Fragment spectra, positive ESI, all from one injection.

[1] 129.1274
55.019(120)
55.055(1000) C4H7+
57.034(81) C3H5O+
57.070(94) C4H9+
58.029(186)
59.050(140) C3H7O+
67.055(103) C5H7+
69.034(95)
69.070(872) C5H9+
71.050(79) C4H7O+
73.029(186)
81.070(33)
83.050(345)
83.086(583) C6H11+
84.045(52)
87.044(78)
87.081(54) C5H11O+
91.055(72)
93.070(159)
101.060(101)
111.044(83)
111.081(306)
Assignment: Likely formula C8H16O ([M+H]+, ion C8H17O+). RT 10 s.
Chance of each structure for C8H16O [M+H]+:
1-Octen-3-ol, C=CC(O)CCCCC, p=11%
3,4-dimethylhexanal, CCC(C)C(C)CC=O, p=3%
not listed, p=86%

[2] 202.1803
57.071(34) C4H9+
62.061(220) C2H8NO+
72.938(18)
81.070(25) C6H9+
84.081(34) C5H10N+ tetrahydropyridinium (piperidine type)
85.065(70) C5H9O+
102.092(629) C5H12NO+
114.956(24)
116.963(18)
123.117(34) C9H15+
131.974(15)
132.969(23)
146.118(17) C7H16NO2+
178.958(13)
179.000(29)
202.180(1000) precursor
Assignment: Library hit: 4-Hydroxy-1-(2-hydroxyethyl)-2,2,6,6-tetramethylpiperidine; C11H23NO2; [M+H]+; C(O)CN1C(C)(C)CC(O)CC1(C)C. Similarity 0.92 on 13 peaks. RT 24 s.

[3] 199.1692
55.055(673) C4H7+
57.071(237) C4H9+
59.050(43) C3H7O+
67.055(62) C5H7+
69.070(1000) C5H9+
71.050(48) C4H7O+
71.086(76) C5H11+
74.097(64)
79.055(39)
81.070(87) C6H9+
83.086(457) C6H11+
85.065(34)
85.102(33)
93.070(45) C7H9+
95.086(59) C7H11+
97.065(39)
97.102(302) C7H13+
107.086(47) C8H11+
111.117(91) C8H15+
121.101(42) C9H13+
163.148(38)
199.167(59)
Assignment: The ion is C12H23O2+. RT 12 s.
Chance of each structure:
5-Dodecanolide, CCCCCCCC1CCCC(=O)O1 as [M+H]+, p=30%
3-hydroxylauric acid, CCCCCCCCCC(O)CC(=O)O as [M+H-H2O]+, p=3%
not listed, p=67%

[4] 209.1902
55.055(264) C4H7+
57.071(550) C4H9+
59.050(508) C3H7O+
67.055(338) C5H7+
69.071(313) C5H9+
79.055(223) C6H7+
81.070(460) C6H9+
89.060(250)
93.070(423) C7H9+
95.086(503) C7H11+
97.065(302) C6H9O+
103.076(272)
107.086(499) C8H11+
109.101(293) C8H13+
121.101(393) C9H13+
125.096(290) C8H13O+
135.117(338) C10H15+
153.127(249) C10H17O+
174.984(250)
185.969(354)
191.143(222)
209.190(1000) precursor
Assignment: The ion is C14H25O+. RT 34 s.

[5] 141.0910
55.055(229) C4H7+
57.034(177) C3H5O+
57.071(324) C4H9+
67.055(897) C5H7+
71.013(137) C3H3O2+
71.050(413) C4H7O+
71.086(169) C5H11+
81.034(228) C5H5O+
81.070(784) C6H9+
83.086(190) C6H11+
85.029(278) C4H5O2+
85.065(179) C5H9O+
95.049(497) C6H7O+
95.086(1000) C7H11+
97.065(165) C6H9O+
99.044(170) C5H7O2+
99.081(107) C6H11O+
113.060(162) C6H9O2+
123.044(240)
123.081(255) C8H11O+
123.117(126)
141.091(460) precursor
Assignment: Likely formula C8H12O2 ([M+H]+, ion C8H13O2+). RT 10 s.
Chance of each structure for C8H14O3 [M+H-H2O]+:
2-Oxooctanoic acid, CCCCCCC(=O)C(=O)O, p=10%
4-keto-n-caprylic acid, CCCCC(=O)CCC(=O)O, p=4%
not listed, p=86%

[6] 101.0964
53.039(31)
55.019(64)
55.055(1000) C4H7+
57.034(21)
59.050(258) C3H7O+
73.029(89)
83.050(356)
83.086(66) C6H11+
Assignment: Likely formula C6H12O ([M+H]+, ion C6H13O+). RT 12 s.
Chance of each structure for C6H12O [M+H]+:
3-Hexen-1-ol, CCC=CCCO, p=27%
1-hexen-3-ol, C=CC(O)CCC, p=7%
Methyl isobutyl ketone, CC(=O)CC(C)C, p=6%
3-Methyl-1-penten-3-ol, C=CC(C)(O)CC, p=5%
not listed, p=55%

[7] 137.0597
53.039(84) C4H5+
55.055(86) C4H7+
65.039(37)
67.055(408) C5H7+
69.034(79) C4H5O+
69.070(75)
79.055(334) C6H7+
81.034(153) C5H5O+
81.070(1000) C6H9+
91.055(557) C7H7+
93.070(207) C7H9+
94.042(102) C6H6O+•
95.049(251) C6H7O+
95.086(686)
107.049(38)
109.029(86) C6H5O2+
109.065(748) C7H9O+
109.101(169)
119.049(150) C8H7O+
119.085(95)
122.073(72)
137.060(963) precursor
Assignment: The ion is C8H9O2+. RT 11 s.

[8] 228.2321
55.935(12)
57.071(101) C4H9+
60.045(272) C2H6NO+
71.086(46) C5H11+
72.938(6)
74.061(9)
85.102(18) C6H13+
90.948(6)
105.935(6)
113.964(8)
128.951(8)
163.940(15)
181.950(6)
186.956(7)
228.232(1000) precursor
Assignment: Likely formula C14H29NO ([M+H]+, ion C14H30NO+). RT 23 s.
Chance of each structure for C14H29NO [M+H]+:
N-dodecylacetamide, CCCCCCCCCCCCNC(C)=O, p=48%
not listed, p=52%

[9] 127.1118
53.039(157) C4H5+
55.055(98) C4H7+
57.034(125) C3H5O+
57.071(196) C4H9+
67.055(407) C5H7+
69.034(25)
69.071(116) C5H9+
71.013(118)
71.050(276) C4H7O+
79.055(323) C6H7+
81.034(197)
81.070(1000) C6H9+
83.050(67) C5H7O+
83.086(28)
85.029(149)
85.065(269) C5H9O+
99.044(156)
99.081(63) C6H11O+
109.029(196)
109.065(287)
109.101(285) C8H13+
127.112(112) precursor
Assignment: Likely formula C8H14O ([M+H]+, ion C8H15O+). RT 11 s.
Chance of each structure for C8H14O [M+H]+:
Oct-1-en-3-one, C=CC(=O)CCCCC, p=27%
3-ethenylhex-1-en-3-ol, C=CC(O)(C=C)CCC, p=5%
octa-1,5-dien-4-ol, C=CCC(O)C=CCC, p=4%
4-methylhepta-1,6-dien-4-ol, C=CCC(C)(O)CC=C, p=4%
not listed, p=60%

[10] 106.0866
60.045(161)
64.928(78)
70.066(879) C4H8N+
88.040(24)
88.076(1000) C4H10NO+
106.087(795) precursor
Assignment: [M+H]+ of Diethanolamine (C4H11NO2); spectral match. OCCNCCO. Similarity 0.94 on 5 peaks. RT 22 s.

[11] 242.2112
55.055(70) C4H7+
56.050(98) C3H6N+
57.071(400) C4H9+
60.045(212) C2H6NO+
67.055(87) C5H7+
69.070(116) C5H9+
71.086(191) C5H11+
74.061(848) C3H8NO+
81.070(126) C6H9+
83.086(80) C6H11+
85.102(70) C6H13+
95.086(140) C7H11+
116.966(157)
144.961(115)
157.993(253)
183.174(113) C12H23O+
186.024(67)
200.237(133)
200.995(83)
214.055(408)
214.216(1000) C13H28NO+
242.211(894) precursor
Assignment: The ion is C14H28NO2+. RT 45 s.

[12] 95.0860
53.039(53) C4H5+
55.055(233) C4H7+
65.039(66) C5H5+
67.055(995) C5H7+
68.050(57)
72.028(35)
91.054(23)
93.070(151)
95.086(1000) precursor
Assignment: The ion is C7H11+. RT 23 s.

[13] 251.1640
57.071(614) C4H9+
59.050(840) C3H7O+
69.071(211) C5H9+
73.029(201) C3H5O2+
79.055(188) C6H7+
81.070(384) C6H9+
93.070(240) C7H9+
95.086(272) C7H11+
117.091(185) C6H13O2+
121.101(238) C9H13+
149.023(676)
167.107(202) C10H15O2+
178.948(200)
178.971(285)
191.179(195)
194.944(354)
195.102(297) C11H15O3+
206.980(196)
222.959(396)
227.922(199)
233.079(234)
251.164(1000) precursor
Assignment: The ion is C15H23O3+. RT 42 s.

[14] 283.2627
55.055(326) C4H7+
57.071(345) C4H9+
67.055(238) C5H7+
69.070(457) C5H9+
71.086(324) C5H11+
81.070(264) C6H9+
83.086(378) C6H11+
85.102(152) C6H13+
89.060(1000)
93.070(207) C7H9+
95.086(352) C7H11+
97.101(155) C7H13+
107.086(145) C8H11+
109.101(165) C8H13+
121.101(187) C9H13+
133.086(410)
135.117(181) C10H15+
149.132(152) C11H17+
208.883(158)
236.940(173)
247.242(215) C18H31+
283.262(180) precursor
Assignment: The ion is C18H35O2+. RT 31 s.

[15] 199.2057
51.941(56)
55.055(622) C4H7+
57.071(253) C4H9+
67.055(96) C5H7+
69.070(1000) C5H9+
71.086(85) C5H11+
72.938(77)
74.097(109)
81.070(118) C6H9+
83.086(491) C6H11+
93.070(54)
95.086(78) C7H11+
97.102(354) C7H13+
107.086(61)
111.117(141) C8H15+
113.964(54)
116.972(133)
121.101(56)
129.979(87)
152.969(60)
163.148(60)
199.206(139) precursor
Assignment: Likely formula C13H26O ([M+H]+, ion C13H27O+). RT 13 s.

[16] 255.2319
55.055(644) C4H7+
55.935(323)
57.071(1000) C4H9+
67.055(585) C5H7+
69.071(873) C5H9+
71.086(399) C5H11+
79.055(248) C6H7+
81.070(715) C6H9+
83.086(620) C6H11+
85.102(273) C6H13+
93.070(419) C7H9+
95.086(668) C7H11+
97.102(380) C7H13+
107.086(364) C8H11+
109.102(407) C8H13+
121.101(357) C9H13+
135.117(331) C10H15+
195.138(305)
219.210(350) C16H27+
237.185(272)
237.220(318)
255.232(424) precursor
Assignment: The ion is C16H31O2+. Likely class: Fatty Acyls. RT 29 s.

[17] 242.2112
55.055(273) C4H7+
57.071(714) C4H9+
60.045(258) C2H6NO+
67.055(96) C5H7+
69.070(309) C5H9+
70.074(73)
71.087(416)
72.045(66) C3H6NO+
74.061(695) C3H8NO+
81.070(121) C6H9+
83.086(217) C6H11+
95.085(106) C7H11+
97.101(85) C7H13+
98.105(82)
107.086(71) C8H11+
109.102(69) C8H13+
183.174(134) C12H23O+
200.237(140)
201.241(263)
214.216(1000) C13H28NO+
224.201(73) C14H26NO+
242.211(889) precursor
Assignment: The ion is C14H28NO2+. RT 11 s.

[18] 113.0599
57.034(241) C3H5O+
58.066(124)
67.055(555) C5H7+
68.050(90)
69.034(528) C4H5O+
70.029(281)
70.066(52)
71.013(69) C3H3O2+
71.050(312) C4H7O+
71.941(248)
72.938(134)
85.065(393) C5H9O+
85.076(67)
89.951(46)
90.001(268)
90.948(50)
95.013(65)
95.049(282) C6H7O+
95.086(110)
96.008(193)
99.006(161)
113.060(1000) precursor
Assignment: The ion is C6H9O2+. RT 64 s.

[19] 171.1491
55.055(895) C4H7+
57.034(89) C3H5O+
57.071(180) C4H9+
67.055(141) C5H7+
69.070(1000) C5H9+
71.050(119) C4H7O+
72.045(712) C3H6NO+
79.055(133) C6H7+
81.070(106) C6H9+
83.050(123) C5H7O+
83.086(619) C6H11+
89.071(586) C3H9N2O+
93.070(185) C7H9+
95.086(185) C7H11+
97.065(190) C6H9O+
97.102(330) C7H13+
107.086(182) C8H11+
111.081(98) C7H11O+
125.096(122) C8H13O+
135.117(133)
153.127(94)
171.149(606) precursor
Assignment: Likely formula C9H18N2O ([M+H]+, ion C9H19N2O+). RT 11 s.

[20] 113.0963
55.018(41) C3H3O+
55.055(59) C4H7+
57.034(237) C3H5O+
57.071(69) C4H9+
65.039(101) C5H5+
67.018(102)
67.030(40)
67.055(1000) C5H7+
69.034(588) C4H5O+
69.070(81) C5H9+
70.029(91)
71.013(83)
71.050(487) C4H7O+
85.029(92)
85.065(163) C5H9O+
93.070(42)
95.013(116)
95.049(402)
95.086(382) C7H11+
96.008(46)
113.096(127) precursor
Assignment: The ion is C7H13O+. RT 10 s.

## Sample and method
MS platform: Q Exactive
Study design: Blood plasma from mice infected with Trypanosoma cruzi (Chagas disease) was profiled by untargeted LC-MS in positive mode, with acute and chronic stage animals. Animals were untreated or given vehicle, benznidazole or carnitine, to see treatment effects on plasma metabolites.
Run details: method: polar C18, positive mode, Q Exactive; run type: blank
Project: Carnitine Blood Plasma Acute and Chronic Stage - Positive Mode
